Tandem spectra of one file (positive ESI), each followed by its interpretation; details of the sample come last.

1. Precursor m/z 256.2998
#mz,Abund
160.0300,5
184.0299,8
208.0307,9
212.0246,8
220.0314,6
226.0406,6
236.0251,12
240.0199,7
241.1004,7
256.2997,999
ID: Not annotated. tR 16.3 min.

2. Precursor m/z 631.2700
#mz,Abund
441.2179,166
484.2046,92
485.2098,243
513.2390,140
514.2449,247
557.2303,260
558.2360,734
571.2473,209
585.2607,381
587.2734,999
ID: Not annotated. tR 16.3 min.

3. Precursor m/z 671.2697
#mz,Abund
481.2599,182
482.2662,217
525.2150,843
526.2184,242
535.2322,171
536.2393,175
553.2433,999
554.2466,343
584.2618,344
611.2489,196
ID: No confident match or formula. tR 17.8 min.

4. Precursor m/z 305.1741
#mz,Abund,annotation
151.0750,619,C9H11O2+
159.0436,613,C10H7O2+
203.1051,475,
245.1522,680,C16H21O2+
247.1324,556,C15H19O3+
259.1309,401,
259.1689,596,C17H23O2+
263.1634,560,C16H23O3+
287.1638,814,C18H23O3+
305.1765,999,C18H25O4+ (precursor)
ID: The ion is C18H25O4+. Estimated probability 0.99. tR 11.1 min.

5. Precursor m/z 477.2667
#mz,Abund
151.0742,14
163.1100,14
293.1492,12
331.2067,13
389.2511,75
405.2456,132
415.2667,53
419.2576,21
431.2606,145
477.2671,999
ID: Unassigned. tR 9.8 min.

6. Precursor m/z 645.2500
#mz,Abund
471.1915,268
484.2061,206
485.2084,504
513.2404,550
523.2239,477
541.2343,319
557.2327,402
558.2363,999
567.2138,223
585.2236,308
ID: Not annotated. tR 18.7 min.

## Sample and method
Source given for the study: environmental samples
Instrument: Q Exactive
Preparation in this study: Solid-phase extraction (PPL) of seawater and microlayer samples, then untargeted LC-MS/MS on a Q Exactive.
Setting: seaspray mesocosm
Extract: solid-phase extraction (PPL)
Material: dissolved organic matter
Project: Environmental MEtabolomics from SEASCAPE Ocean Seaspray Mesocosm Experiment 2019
